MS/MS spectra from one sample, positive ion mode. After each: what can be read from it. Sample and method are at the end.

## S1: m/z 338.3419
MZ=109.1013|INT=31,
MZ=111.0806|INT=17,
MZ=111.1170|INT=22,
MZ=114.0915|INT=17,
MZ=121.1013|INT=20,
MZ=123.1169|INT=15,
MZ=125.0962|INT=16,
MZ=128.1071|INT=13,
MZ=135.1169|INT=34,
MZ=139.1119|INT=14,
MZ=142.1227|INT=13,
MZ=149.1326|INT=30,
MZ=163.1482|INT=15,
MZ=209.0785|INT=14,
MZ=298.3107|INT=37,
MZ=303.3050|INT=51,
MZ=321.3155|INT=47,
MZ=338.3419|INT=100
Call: C22H43NO, [M+H]+: FA 22:1 amide or an isomer (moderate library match). Elutes at 510 s.
Annotated peaks: 109.1013: C8H13+; 111.1170: C8H15+; 114.0915: C6H12NO+; 121.1013: C9H13+; 123.1169: C9H15+; 128.1071: C7H14NO+; 135.1169: C10H15+; 139.1119: C9H15O+ (C13H29N lost); 142.1227: C8H16NO+ (C14H28 lost); 149.1326: C11H17+ (C11H27NO lost); 163.1482: C12H19+ (C10H25NO lost); 303.3050: C22H39+ (H2O + NH3 lost); 321.3155: C22H41O+ (NH3 lost); 338.3419: C22H44NO+ (precursor)

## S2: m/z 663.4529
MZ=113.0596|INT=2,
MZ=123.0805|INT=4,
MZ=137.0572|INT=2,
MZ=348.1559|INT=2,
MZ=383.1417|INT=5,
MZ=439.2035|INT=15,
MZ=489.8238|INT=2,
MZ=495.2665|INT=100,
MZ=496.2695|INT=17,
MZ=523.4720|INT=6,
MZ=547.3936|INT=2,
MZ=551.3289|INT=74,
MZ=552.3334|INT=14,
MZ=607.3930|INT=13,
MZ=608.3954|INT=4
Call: Putatively Tris(2,4-di-tert-butylphenyl)phosphate (C42H63O4P, [M+H]+): C(C)(C)(C)c1ccc(OP(=O)(Oc2ccc(C(C)(C)C)cc2C(C)(C)C)Oc2ccc(C(C)(C)C)cc2C(C)(C)C)c(C(C)(C)C)c1. Elutes at 513 s.
Annotated peaks: 383.1417: C22H24O4P+; 439.2035: C26H32O4P+; 495.2665: C30H40O4P+ (C12H24 lost); 551.3289: C34H48O4P+ (C8H16 lost); 607.3930: C38H56O4P+ (C4H8 lost)

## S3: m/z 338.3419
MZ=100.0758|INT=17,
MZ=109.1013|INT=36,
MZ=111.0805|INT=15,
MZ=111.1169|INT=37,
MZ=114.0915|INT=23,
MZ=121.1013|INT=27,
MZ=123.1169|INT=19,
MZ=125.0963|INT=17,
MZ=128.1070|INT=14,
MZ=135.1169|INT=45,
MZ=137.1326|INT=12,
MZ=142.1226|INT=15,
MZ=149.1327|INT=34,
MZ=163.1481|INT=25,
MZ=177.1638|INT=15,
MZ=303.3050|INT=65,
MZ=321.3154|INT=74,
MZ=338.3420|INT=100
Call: FA 22:1 amide, C22H43NO, [M+H]+ (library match). Elutes at 535 s.
Annotated peaks: 109.1013: C8H13+; 111.1169: C8H15+; 114.0915: C6H12NO+; 121.1013: C9H13+; 123.1169: C9H15+; 128.1070: C7H14NO+; 135.1169: C10H15+; 137.1326: C10H17+; 142.1226: C8H16NO+ (C14H28 lost); 149.1327: C11H17+ (C11H27NO lost); 163.1481: C12H19+ (C10H25NO lost); 177.1638: C13H21+ (C9H23NO lost); 303.3050: C22H39+ (H2O + NH3 lost); 321.3154: C22H41O+ (NH3 lost); 338.3420: C22H44NO+ (precursor)

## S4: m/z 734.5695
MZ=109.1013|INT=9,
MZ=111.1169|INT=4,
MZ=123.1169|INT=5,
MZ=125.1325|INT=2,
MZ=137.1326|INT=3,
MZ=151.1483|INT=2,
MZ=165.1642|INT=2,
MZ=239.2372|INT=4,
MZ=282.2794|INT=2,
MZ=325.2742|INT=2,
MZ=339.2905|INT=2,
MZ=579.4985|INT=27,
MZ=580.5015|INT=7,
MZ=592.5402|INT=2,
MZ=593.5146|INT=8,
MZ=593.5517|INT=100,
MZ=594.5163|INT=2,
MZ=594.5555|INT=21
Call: Fragments are those of a phosphatidylethanolamine. Mass fits PE 35:0, C40H80NO8P, as [M+H]+. Elutes at 652 s.
Annotated peaks: 109.1013: C8H13+; 111.1169: C8H15+; 123.1169: C9H15+; 239.2372: C16H31O+; 579.4985: C36H67O5+ (C4H14NO3P lost); 593.5146: C37H69O5+ (C3H12NO3P lost); 593.5517: C38H73O4+ (C2H8NO4P lost)

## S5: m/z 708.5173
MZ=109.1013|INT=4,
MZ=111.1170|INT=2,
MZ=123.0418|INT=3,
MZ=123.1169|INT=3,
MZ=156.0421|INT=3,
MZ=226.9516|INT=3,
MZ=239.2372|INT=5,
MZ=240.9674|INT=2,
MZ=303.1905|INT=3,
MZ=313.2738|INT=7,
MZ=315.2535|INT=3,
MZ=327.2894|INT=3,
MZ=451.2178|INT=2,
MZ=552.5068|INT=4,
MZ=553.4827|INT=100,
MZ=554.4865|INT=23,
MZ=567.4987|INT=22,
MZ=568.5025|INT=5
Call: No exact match. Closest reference: PC 30:0 ([M+H]+ 706.5381), shifted by +1.9793 (+O -CH2). That gives C37H74NO9P ([M+H]+). The link is tentative. Elutes at 644 s.
Annotated peaks: 109.1013: C8H13+; 111.1170: C8H15+; 123.1169: C9H15+; 156.0421: C3H11NO4P+; 239.2372: C16H31O+; 313.2738: C19H37O3+; 315.2535: C18H35O4+; 553.4827: C34H65O5+ (C3H10NO4P lost)

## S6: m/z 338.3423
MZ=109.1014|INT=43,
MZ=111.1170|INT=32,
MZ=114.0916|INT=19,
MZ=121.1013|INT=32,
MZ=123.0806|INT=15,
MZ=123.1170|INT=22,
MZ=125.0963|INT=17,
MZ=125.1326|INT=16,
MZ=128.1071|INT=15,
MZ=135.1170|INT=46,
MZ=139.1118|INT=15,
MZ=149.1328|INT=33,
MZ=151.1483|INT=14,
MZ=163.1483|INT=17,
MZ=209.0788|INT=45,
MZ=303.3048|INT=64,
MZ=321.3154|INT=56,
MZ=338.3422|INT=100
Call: C22H43NO, [M+H]+: FA 22:1 amide or an isomer (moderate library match). Double-bond position and branching are not determined. Elutes at 499 s.
Annotated peaks: 109.1014: C8H13+; 111.1170: C8H15+; 114.0916: C6H12NO+; 121.1013: C9H13+; 123.1170: C9H15+; 125.0963: C8H13O+; 128.1071: C7H14NO+; 135.1170: C10H15+; 139.1118: C9H15O+ (C13H29N lost); 149.1328: C11H17+ (C11H27NO lost); 163.1483: C12H19+ (C10H25NO lost); 303.3048: C22H39+ (H2O + NH3 lost); 321.3154: C22H41O+ (NH3 lost); 338.3422: C22H44NO+ (precursor)

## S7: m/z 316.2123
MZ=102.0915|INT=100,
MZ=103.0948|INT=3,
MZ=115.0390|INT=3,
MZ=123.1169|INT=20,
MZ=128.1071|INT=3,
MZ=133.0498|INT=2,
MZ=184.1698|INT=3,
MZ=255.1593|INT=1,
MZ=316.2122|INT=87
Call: C16H30NO5+; most likely C16H29NO5 as [M+H]+. No structure assigned. Class: Fatty Acyls. (p = 0.91). Elutes at 111 s.
Chance of each structure for C16H29NO5 [M+H]+: COC(=O)CCC(=O)OCCN1C(C)(C)CC(O)CC1(C)C: 11%; CC1(C)CC(OC(=O)CCCC(=O)O)CC(C)(C)N1CCO (in silico): 3%; COC(=O)CCC(=O)OC1CC(C)(C)N(CCO)C(C)(C)C1 (in silico): 3%; not listed: 83%
Annotated peaks: 102.0915: C5H12NO+; 123.1169: C9H15+ (C7H15NO5 lost); 316.2122: C16H30NO5+ (precursor)

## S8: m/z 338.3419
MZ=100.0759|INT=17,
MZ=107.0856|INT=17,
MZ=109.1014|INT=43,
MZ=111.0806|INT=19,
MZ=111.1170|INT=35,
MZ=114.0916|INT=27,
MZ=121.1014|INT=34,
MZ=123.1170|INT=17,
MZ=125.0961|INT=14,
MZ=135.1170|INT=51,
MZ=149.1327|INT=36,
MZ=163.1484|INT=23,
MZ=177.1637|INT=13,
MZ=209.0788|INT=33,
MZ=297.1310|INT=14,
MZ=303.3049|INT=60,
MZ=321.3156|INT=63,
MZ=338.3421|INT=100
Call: C22H43NO, [M+H]+: FA 22:1 amide or an isomer (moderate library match). Elutes at 505 s.
Annotated peaks: 109.1014: C8H13+; 111.1170: C8H15+; 114.0916: C6H12NO+; 121.1014: C9H13+; 123.1170: C9H15+; 135.1170: C10H15+; 149.1327: C11H17+ (C11H27NO lost); 163.1484: C12H19+ (C10H25NO lost); 177.1637: C13H21+ (C9H23NO lost); 303.3049: C22H39+ (H2O + NH3 lost); 321.3156: C22H41O+ (NH3 lost); 338.3421: C22H44NO+ (precursor)

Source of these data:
Sample origin: Streptomyces sp.
Mass spectrometer: Q Exactive
Study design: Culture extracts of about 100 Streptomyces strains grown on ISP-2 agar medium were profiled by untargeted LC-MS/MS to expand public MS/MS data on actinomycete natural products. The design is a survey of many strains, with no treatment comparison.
Preparation in this study: Strains grown 14 days at 28 C on solid ISP-2 in 96-deep-well plates, extracted with methanol by sonication, dried, redissolved in 50% methanol. Kinetex C18 UHPLC, Q Exactive, positive mode DDA.
This injection: material: culture extract; method: C18 reversed phase, positive mode DDA, Q Exactive; medium: ISP-2 agar; extract: methanol; time: 14 days
Data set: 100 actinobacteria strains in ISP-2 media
Tags: Streptomyces, Natural Products, Actinobacteria
